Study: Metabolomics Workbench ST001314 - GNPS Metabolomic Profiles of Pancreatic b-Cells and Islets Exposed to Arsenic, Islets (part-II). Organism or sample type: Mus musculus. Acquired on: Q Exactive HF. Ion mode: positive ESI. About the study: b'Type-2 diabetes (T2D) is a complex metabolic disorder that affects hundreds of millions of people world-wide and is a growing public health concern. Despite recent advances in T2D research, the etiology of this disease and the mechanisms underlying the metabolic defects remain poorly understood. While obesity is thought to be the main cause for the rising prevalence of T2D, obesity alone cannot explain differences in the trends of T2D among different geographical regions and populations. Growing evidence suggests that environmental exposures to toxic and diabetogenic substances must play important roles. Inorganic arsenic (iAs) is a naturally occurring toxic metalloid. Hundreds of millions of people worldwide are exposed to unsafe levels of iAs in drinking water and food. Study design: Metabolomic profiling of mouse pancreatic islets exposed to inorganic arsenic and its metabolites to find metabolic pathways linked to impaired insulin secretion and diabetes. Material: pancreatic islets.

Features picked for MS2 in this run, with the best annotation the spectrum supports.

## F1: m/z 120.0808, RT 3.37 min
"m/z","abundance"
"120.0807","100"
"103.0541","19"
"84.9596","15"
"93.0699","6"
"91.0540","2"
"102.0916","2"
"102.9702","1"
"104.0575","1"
Ion formula C8H10N+; adduct and structure open. Confidence 1.00.
Peaks: 91.0540 = C7H7+ loss of CH3N | 93.0699 = C7H9+ loss of HCN | 103.0541 = C8H7+ loss of NH3 | 120.0807 = precursor

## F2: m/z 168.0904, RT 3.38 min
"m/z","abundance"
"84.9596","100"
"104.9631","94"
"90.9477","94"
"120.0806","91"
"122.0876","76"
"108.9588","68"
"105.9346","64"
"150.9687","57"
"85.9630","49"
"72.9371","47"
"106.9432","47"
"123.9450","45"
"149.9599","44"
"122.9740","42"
Unassigned.

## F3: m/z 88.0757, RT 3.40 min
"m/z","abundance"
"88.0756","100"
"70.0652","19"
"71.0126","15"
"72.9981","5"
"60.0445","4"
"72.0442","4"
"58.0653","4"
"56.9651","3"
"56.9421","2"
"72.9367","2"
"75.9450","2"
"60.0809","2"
Likely formula C4H9NO ([M+H]+, ion C4H10NO+). Confidence 0.99.
Peaks: 58.0653 = C3H8N+ loss of CH2O | 60.0445 = C2H6NO+ loss of C2H4 | 60.0809 = C3H10N+ loss of CO | 70.0652 = C4H8N+ loss of H2O | 72.0442 = C3H6NO+ loss of CH4 | 88.0756 = precursor
Candidates for C4H9NO [M+H]+, with the chance of each: Dimethylacetamide, CC(=O)N(C)C, p=31% | Isobutyramide, CC(C)C(N)=O, p=6% | not listed, p=63%

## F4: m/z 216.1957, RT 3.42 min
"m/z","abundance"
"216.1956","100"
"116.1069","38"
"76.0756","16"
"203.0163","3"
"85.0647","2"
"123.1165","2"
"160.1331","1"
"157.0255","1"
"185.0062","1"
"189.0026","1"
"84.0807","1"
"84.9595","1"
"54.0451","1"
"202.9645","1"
Likely formula C12H25NO2 ([M+H]+, ion C12H26NO2+). Confidence 0.98.
Peaks: 76.0756 = C3H10NO+ loss of C9H16O | 85.0647 = C5H9O+ loss of C7H17NO | 116.1069 = C6H14NO+ loss of C6H12O | 123.1165 = C9H15+ loss of C3H11NO2 | 216.1956 = precursor
Candidates for C12H25NO2 [M+H]+, with the chance of each: 1-(2-hydroxypropyl)-2,2,6,6-tetramethylpiperidin-4-ol, CC(O)CN1C(C)(C)CC(O)CC1(C)C, p=30% | 1-(3-hydroxypropyl)-2,2,6,6-tetramethylpiperidin-4-ol, CC1(C)CC(O)CC(C)(C)N1CCCO (in silico), p=8% | 1-(2-methoxyethyl)-2,2,6,6-tetramethylpiperidin-4-ol, COCCN1C(C)(C)CC(O)CC1(C)C, p=4% | not listed, p=58%

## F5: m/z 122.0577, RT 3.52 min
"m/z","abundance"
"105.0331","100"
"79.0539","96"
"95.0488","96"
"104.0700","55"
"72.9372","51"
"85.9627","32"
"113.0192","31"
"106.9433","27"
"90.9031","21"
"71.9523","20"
Ion formula C7H8NO+; adduct and structure open. Confidence 0.91.
Peaks: 79.0539 = C6H7+ loss of HNCO | 95.0488 = C6H7O+ loss of HCN | 105.0331 = C7H5O+ loss of NH3

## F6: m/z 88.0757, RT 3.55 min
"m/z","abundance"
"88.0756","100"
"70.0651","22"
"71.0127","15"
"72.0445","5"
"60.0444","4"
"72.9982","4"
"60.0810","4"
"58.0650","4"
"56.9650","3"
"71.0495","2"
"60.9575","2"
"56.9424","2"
Likely formula C4H9NO ([M+H]+, ion C4H10NO+). Confidence 0.99.
Peaks: 58.0650 = C3H8N+ loss of CH2O | 60.0444 = C2H6NO+ loss of C2H4 | 60.0810 = C3H10N+ loss of CO | 70.0651 = C4H8N+ loss of H2O | 71.0495 = C4H7O+ loss of NH3 | 72.0445 = C3H6NO+ loss of CH4 | 88.0756 = precursor
Candidates for C4H9NO [M+H]+, with the chance of each: Dimethylacetamide, CC(=O)N(C)C, p=31% | Isobutyramide, CC(C)C(N)=O, p=6% | not listed, p=63%

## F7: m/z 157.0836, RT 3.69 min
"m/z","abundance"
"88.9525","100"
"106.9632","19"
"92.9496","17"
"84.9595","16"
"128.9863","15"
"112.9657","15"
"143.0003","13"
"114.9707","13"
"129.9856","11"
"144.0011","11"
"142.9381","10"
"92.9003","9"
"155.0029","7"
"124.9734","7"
Unknown.

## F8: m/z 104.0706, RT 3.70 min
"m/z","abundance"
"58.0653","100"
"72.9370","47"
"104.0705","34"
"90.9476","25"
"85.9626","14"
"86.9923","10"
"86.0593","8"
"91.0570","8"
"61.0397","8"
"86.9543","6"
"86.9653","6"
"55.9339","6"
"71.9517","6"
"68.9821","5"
Likely formula C4H9NO2 ([M+H]+, ion C4H10NO2+). Confidence 0.96.
Peaks: 58.0653 = C3H8N+ loss of CH2O2 | 86.0593 = C4H8NO+ loss of H2O | 104.0705 = precursor
Candidates for C4H9NO2 [M+H]+, with the chance of each: 2-aminobutyric acid, CCC(N)C(=O)O, p=50% | Dimethylglycine, CN(C)CC(=O)O, p=5% | not listed, p=45%

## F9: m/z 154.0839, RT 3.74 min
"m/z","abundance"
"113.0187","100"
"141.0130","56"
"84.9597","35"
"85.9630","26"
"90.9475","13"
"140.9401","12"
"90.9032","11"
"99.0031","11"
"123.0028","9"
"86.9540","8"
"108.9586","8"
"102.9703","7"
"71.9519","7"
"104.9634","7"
Unknown.

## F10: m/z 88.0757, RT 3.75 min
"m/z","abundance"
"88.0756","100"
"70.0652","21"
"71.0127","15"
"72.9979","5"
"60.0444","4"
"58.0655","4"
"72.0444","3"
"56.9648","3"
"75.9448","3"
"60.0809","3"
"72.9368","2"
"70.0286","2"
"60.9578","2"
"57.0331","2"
Likely formula C4H9NO ([M+H]+, ion C4H10NO+). Confidence 0.99.
Peaks: 57.0331 = C3H5O+ loss of CH5N | 58.0655 = C3H8N+ loss of CH2O | 60.0444 = C2H6NO+ loss of C2H4 | 60.0809 = C3H10N+ loss of CO | 70.0652 = C4H8N+ loss of H2O | 72.0444 = C3H6NO+ loss of CH4 | 88.0756 = precursor
Candidates for C4H9NO [M+H]+, with the chance of each: Dimethylacetamide, CC(=O)N(C)C, p=31% | Isobutyramide, CC(C)C(N)=O, p=6% | not listed, p=63%

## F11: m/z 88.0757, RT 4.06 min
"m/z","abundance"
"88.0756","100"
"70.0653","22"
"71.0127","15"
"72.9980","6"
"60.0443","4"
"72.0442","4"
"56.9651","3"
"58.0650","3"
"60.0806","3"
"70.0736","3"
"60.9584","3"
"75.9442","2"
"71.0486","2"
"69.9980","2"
Likely formula C4H9NO ([M+H]+, ion C4H10NO+). Confidence 0.98.
Peaks: 58.0650 = C3H8N+ loss of CH2O | 60.0443 = C2H6NO+ loss of C2H4 | 60.0806 = C3H10N+ loss of CO | 70.0653 = C4H8N+ loss of H2O | 71.0486 = C4H7O+ loss of NH3 | 72.0442 = C3H6NO+ loss of CH4 | 88.0756 = precursor
Candidates for C4H9NO [M+H]+, with the chance of each: Dimethylacetamide, CC(=O)N(C)C, p=31% | Isobutyramide, CC(C)C(N)=O, p=6% | not listed, p=63%

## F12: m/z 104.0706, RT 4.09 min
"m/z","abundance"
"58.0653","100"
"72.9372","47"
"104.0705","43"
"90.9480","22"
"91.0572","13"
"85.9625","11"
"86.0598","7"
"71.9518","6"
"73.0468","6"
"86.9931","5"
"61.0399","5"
Likely formula C4H9NO2 ([M+H]+, ion C4H10NO2+). Confidence 0.96.
Peaks: 58.0653 = C3H8N+ loss of CH2O2 | 86.0598 = C4H8NO+ loss of H2O | 104.0705 = precursor
Candidates for C4H9NO2 [M+H]+, with the chance of each: 2-aminobutyric acid, CCC(N)C(=O)O, p=50% | Dimethylglycine, CN(C)CC(=O)O, p=5% | not listed, p=45%

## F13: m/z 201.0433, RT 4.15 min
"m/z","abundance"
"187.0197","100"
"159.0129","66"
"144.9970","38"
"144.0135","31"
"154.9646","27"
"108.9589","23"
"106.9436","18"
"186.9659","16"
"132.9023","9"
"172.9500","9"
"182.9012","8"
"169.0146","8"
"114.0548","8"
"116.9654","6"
Not annotated.

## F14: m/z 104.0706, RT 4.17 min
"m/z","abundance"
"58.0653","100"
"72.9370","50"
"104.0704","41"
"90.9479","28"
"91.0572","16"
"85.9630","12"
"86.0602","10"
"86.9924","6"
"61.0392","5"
Likely formula C4H9NO2 ([M+H]+, ion C4H10NO2+). Confidence 0.96.
Peaks: 58.0653 = C3H8N+ loss of CH2O2 | 86.0602 = C4H8NO+ loss of H2O | 104.0704 = precursor
Candidates for C4H9NO2 [M+H]+, with the chance of each: 2-aminobutyric acid, CCC(N)C(=O)O, p=50% | Dimethylglycine, CN(C)CC(=O)O, p=5% | not listed, p=45%

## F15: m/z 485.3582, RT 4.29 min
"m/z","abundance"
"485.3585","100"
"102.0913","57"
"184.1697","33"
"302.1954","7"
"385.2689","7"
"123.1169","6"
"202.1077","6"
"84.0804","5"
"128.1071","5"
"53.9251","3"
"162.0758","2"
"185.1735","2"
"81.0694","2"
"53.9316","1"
Likely formula C26H48N2O6 ([M+H]+, ion C26H49N2O6+). Class: Piperidines. Confidence 0.97.
Peaks: 84.0804 = C5H10N+ | 102.0913 = C5H12NO+ | 123.1169 = C9H15+ | 128.1071 = C7H14NO+ | 184.1697 = C11H22NO+ | 202.1077 = C9H16NO4+ | 302.1954 = C15H28NO5+ loss of C11H21NO | 385.2689 = C20H37N2O5+ loss of C6H12O | 485.3585 = precursor
Candidates for C26H48N2O6 [M+H]+, with the chance of each: CC1(C)CC(OC(=O)CCC(=O)OC2CC(C)(C)N(CCO)C(C)(C)C2)CC(C)(C)N1CCO, p=49% | CCON1C(C)(C)CC(OC(=O)CCC(=O)OC2CC(C)(C)N(OCC)C(C)(C)C2)CC1(C)C, p=5% | not listed, p=46%

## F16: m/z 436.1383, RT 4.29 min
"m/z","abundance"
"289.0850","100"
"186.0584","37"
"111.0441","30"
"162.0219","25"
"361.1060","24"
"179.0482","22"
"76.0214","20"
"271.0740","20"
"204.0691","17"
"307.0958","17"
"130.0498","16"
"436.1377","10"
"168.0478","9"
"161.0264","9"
Likely formula C16H25N3O9S ([M+H]+, ion C16H26N3O9S+). Class: Carboxylic acids and derivatives. Confidence 0.97.
Peaks: 76.0214 = C2H6NS+ | 111.0441 = C6H7O2+ | 130.0498 = C5H8NO3+ | 161.0264 = C6H9O3S+ | 162.0219 = C5H8NO3S+ | 168.0478 = C8H10NOS+ | 186.0584 = C8H12NO2S+ | 204.0691 = C8H14NO3S+ | 271.0740 = C11H15N2O4S+ loss of C5H11NO5 | 289.0850 = C11H17N2O5S+ loss of C5H9NO4 | 307.0958 = C11H19N2O6S+ loss of C5H7NO3 | 361.1060 = C14H21N2O7S+ loss of C2H5NO2 | 436.1377 = precursor

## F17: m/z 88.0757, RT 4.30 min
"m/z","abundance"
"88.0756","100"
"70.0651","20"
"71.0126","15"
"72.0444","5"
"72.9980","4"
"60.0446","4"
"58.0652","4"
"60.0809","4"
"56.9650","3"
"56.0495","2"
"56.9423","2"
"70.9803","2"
Ion formula C4H10NO+; adduct and structure open. Possibly formed in the source. Confidence 1.00.
Peaks: 56.0495 = C3H6N+ loss of CH4O | 58.0652 = C3H8N+ loss of CH2O | 60.0446 = C2H6NO+ loss of C2H4 | 60.0809 = C3H10N+ loss of CO | 70.0651 = C4H8N+ loss of H2O | 72.0444 = C3H6NO+ loss of CH4 | 88.0756 = precursor

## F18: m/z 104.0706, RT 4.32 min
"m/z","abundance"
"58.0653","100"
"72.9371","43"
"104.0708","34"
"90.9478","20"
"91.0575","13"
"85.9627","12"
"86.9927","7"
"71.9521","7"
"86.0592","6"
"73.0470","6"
Likely formula C4H9NO2 ([M+H]+, ion C4H10NO2+). Confidence 0.96.
Peaks: 58.0653 = C3H8N+ loss of CH2O2 | 86.0592 = C4H8NO+ loss of H2O | 104.0708 = precursor
Candidates for C4H9NO2 [M+H]+, with the chance of each: 2-aminobutyric acid, CCC(N)C(=O)O, p=50% | Dimethylglycine, CN(C)CC(=O)O, p=5% | not listed, p=45%

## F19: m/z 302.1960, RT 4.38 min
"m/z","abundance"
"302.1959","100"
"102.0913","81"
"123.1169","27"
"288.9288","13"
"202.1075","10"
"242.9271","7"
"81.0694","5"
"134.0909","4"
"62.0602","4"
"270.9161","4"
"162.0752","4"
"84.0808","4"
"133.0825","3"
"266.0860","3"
Likely formula C15H27NO5 ([M+H]+, ion C15H28NO5+). Confidence 0.96.
Peaks: 62.0602 = C2H8NO+ | 81.0694 = C6H9+ | 84.0808 = C5H10N+ | 102.0913 = C5H12NO+ | 123.1169 = C9H15+ loss of C6H13NO5 | 162.0752 = C6H12NO4+ loss of C9H16O | 202.1075 = C9H16NO4+ loss of C6H12O | 302.1959 = precursor
Candidates for C15H27NO5 [M+H]+, with the chance of each: CC1(C)CC(O)CC(C)(C)N1CCOC(=O)CCC(=O)O, p=30% | CC1(C)CC(OC(=O)CCC(=O)O)CC(C)(C)N1CCO, p=30% | not listed, p=40%

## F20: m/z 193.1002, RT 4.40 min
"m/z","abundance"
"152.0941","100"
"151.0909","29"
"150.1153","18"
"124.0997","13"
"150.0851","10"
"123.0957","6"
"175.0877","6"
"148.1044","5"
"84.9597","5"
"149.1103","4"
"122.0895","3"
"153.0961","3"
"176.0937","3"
Unassigned.

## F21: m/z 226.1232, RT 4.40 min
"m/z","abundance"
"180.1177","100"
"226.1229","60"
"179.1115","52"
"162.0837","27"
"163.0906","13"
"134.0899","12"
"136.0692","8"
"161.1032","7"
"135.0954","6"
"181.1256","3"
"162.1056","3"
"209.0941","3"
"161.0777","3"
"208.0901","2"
No annotation.

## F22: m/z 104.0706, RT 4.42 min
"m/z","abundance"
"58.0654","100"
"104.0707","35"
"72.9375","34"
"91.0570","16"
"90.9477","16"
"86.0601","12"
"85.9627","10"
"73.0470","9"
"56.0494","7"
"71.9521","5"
Likely formula C4H9NO2 ([M+H]+, ion C4H10NO2+). Class: Carboxylic acids and derivatives. Confidence 1.00.
Peaks: 56.0494 = C3H6N+ loss of CH4O2 | 58.0654 = C3H8N+ loss of CH2O2 | 86.0601 = C4H8NO+ loss of H2O | 104.0707 = precursor
Candidates for C4H9NO2 [M+H]+, with the chance of each: 2-aminobutyric acid, CCC(N)C(=O)O, p=34% | Dimethylglycine, CN(C)CC(=O)O, p=6% | 2-hydroxy-N,N-dimethylacetamide, CN(C)C(=O)CO, p=4% | not listed, p=56%

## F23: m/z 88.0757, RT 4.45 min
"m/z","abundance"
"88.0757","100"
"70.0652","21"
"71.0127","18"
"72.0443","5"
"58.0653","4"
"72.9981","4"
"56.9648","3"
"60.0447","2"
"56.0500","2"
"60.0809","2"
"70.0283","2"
Likely formula C4H9NO ([M+H]+, ion C4H10NO+). Confidence 0.99.
Peaks: 56.0500 = C3H6N+ loss of CH4O | 58.0653 = C3H8N+ loss of CH2O | 60.0447 = C2H6NO+ loss of C2H4 | 60.0809 = C3H10N+ loss of CO | 70.0652 = C4H8N+ loss of H2O | 72.0443 = C3H6NO+ loss of CH4 | 88.0757 = precursor
Candidates for C4H9NO [M+H]+, with the chance of each: Dimethylacetamide, CC(=O)N(C)C, p=31% | Isobutyramide, CC(C)C(N)=O, p=6% | not listed, p=63%

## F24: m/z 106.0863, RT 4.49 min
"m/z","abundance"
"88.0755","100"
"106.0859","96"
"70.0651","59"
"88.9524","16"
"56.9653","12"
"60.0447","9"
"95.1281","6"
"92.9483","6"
Best structure, with high confidence: Diethanolamine, OCCNCCO (C4H11NO2, [M+H]+). Class: Organonitrogen compounds. Confidence 0.90.
Peaks: 60.0447 = C2H6NO+ loss of C2H6O | 70.0651 = C4H8N+ loss of 2 H2O | 88.0755 = C4H10NO+ loss of H2O | 106.0859 = precursor
Candidates for C4H11NO2 [M+H]+, with the chance of each: Diethanolamine, OCCNCCO, p=90% | not listed, p=10%

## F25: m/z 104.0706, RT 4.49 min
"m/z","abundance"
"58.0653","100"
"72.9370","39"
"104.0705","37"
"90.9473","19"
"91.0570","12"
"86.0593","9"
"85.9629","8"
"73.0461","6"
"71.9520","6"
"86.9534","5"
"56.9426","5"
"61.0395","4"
Likely formula C4H9NO2 ([M+H]+, ion C4H10NO2+). Confidence 0.96.
Peaks: 58.0653 = C3H8N+ loss of CH2O2 | 86.0593 = C4H8NO+ loss of H2O | 104.0705 = precursor
Candidates for C4H9NO2 [M+H]+, with the chance of each: 2-aminobutyric acid, CCC(N)C(=O)O, p=50% | Dimethylglycine, CN(C)CC(=O)O, p=5% | not listed, p=45%

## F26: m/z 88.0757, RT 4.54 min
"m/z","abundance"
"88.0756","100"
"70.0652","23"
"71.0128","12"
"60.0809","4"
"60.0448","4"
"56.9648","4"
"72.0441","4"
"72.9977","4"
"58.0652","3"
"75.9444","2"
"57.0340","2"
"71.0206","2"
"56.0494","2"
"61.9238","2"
Ion formula C4H10NO+; adduct and structure open. Possibly formed in the source. Confidence 1.00.
Peaks: 56.0494 = C3H6N+ loss of CH4O | 57.0340 = C3H5O+ loss of CH5N | 58.0652 = C3H8N+ loss of CH2O | 60.0448 = C2H6NO+ loss of C2H4 | 60.0809 = C3H10N+ loss of CO | 70.0652 = C4H8N+ loss of H2O | 72.0441 = C3H6NO+ loss of CH4 | 88.0756 = precursor

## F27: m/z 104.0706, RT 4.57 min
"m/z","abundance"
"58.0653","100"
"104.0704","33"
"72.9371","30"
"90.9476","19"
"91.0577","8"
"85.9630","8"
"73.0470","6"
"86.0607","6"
Likely formula C4H9NO2 ([M+H]+, ion C4H10NO2+). Confidence 0.95.
Peaks: 58.0653 = C3H8N+ loss of CH2O2 | 86.0607 = C4H8NO+ loss of H2O | 104.0704 = precursor
Candidates for C4H9NO2 [M+H]+, with the chance of each: 2-aminobutyric acid, CCC(N)C(=O)O, p=49% | Dimethylglycine, CN(C)CC(=O)O, p=5% | not listed, p=46%

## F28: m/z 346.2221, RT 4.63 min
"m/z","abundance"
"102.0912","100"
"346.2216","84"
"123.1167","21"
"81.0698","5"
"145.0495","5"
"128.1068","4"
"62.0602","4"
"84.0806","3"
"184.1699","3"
Ion formula C17H32NO6+; adduct and structure open. Confidence 0.99.
Peaks: 81.0698 = C6H9+ | 102.0912 = C5H12NO+ | 123.1167 = C9H15+ | 128.1068 = C7H14NO+ | 145.0495 = C6H9O4+ | 346.2216 = precursor

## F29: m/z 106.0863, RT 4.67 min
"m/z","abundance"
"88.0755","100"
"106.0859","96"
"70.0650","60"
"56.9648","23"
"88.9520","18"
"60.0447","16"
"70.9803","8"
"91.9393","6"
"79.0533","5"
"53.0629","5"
Ion formula C4H12NO2+; adduct and structure open. Possibly formed in the source. Confidence 1.00.
Peaks: 60.0447 = C2H6NO+ loss of C2H6O | 70.0650 = C4H8N+ loss of 2 H2O | 88.0755 = C4H10NO+ loss of H2O | 106.0859 = precursor

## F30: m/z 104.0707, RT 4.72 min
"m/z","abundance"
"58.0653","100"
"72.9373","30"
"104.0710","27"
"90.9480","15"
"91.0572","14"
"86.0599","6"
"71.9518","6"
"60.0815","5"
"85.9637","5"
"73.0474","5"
Likely formula C4H9NO2 ([M+H]+, ion C4H10NO2+). Confidence 1.00.
Peaks: 58.0653 = C3H8N+ loss of CH2O2 | 60.0815 = C3H10N+ loss of CO2 | 86.0599 = C4H8NO+ loss of H2O | 104.0710 = precursor
Candidates for C4H9NO2 [M+H]+, with the chance of each: 2-aminobutyric acid, CCC(N)C(=O)O, p=34% | Dimethylglycine, CN(C)CC(=O)O, p=6% | 2-hydroxy-N,N-dimethylacetamide, CN(C)C(=O)CO, p=4% | not listed, p=56%

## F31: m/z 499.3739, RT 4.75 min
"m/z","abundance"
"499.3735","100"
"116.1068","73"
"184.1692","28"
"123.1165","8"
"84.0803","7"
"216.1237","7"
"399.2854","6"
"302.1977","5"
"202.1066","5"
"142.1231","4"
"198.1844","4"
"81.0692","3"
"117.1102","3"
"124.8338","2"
Likely formula C27H50N2O6 ([M+H]+, ion C27H51N2O6+). Confidence 0.93.
Peaks: 84.0803 = C5H10N+ | 116.1068 = C6H14NO+ | 123.1165 = C9H15+ | 142.1231 = C8H16NO+ | 184.1692 = C11H22NO+ | 198.1844 = C12H24NO+ | 202.1066 = C9H16NO4+ | 216.1237 = C10H18NO4+ | 399.2854 = C21H39N2O5+ loss of C6H12O | 499.3735 = precursor

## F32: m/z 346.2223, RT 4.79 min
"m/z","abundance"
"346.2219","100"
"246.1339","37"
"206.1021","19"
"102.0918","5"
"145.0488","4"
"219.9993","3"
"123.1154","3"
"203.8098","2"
Likely formula C17H31NO6 ([M+H]+, ion C17H32NO6+). Confidence 0.96.
Peaks: 102.0918 = C5H12NO+ | 145.0488 = C6H9O4+ | 206.1021 = C8H16NO5+ loss of C9H16O | 246.1339 = C11H20NO5+ loss of C6H12O | 346.2219 = precursor
Candidates for C17H31NO6 [M+H]+, with the chance of each: CC1(C)CC(O)CC(C)(C)N1CCOC(=O)CCC(=O)OCCO (in silico), p=16% | COC(=O)CC(OCCN1C(C)(C)CC(O)CC1(C)C)C(=O)OC, p=5% | not listed, p=79%

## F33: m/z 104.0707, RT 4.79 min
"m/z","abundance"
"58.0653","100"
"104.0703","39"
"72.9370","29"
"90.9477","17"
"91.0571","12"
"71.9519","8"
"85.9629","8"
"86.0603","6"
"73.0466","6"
Likely formula C4H9NO2 ([M+H]+, ion C4H10NO2+). Class: Carboxylic acids and derivatives. Confidence 1.00.
Peaks: 58.0653 = C3H8N+ loss of CH2O2 | 86.0603 = C4H8NO+ loss of H2O | 104.0703 = precursor
Candidates for C4H9NO2 [M+H]+, with the chance of each: 2-aminobutyric acid, CCC(N)C(=O)O, p=34% | Dimethylglycine, CN(C)CC(=O)O, p=6% | 2-hydroxy-N,N-dimethylacetamide, CN(C)C(=O)CO, p=4% | not listed, p=56%
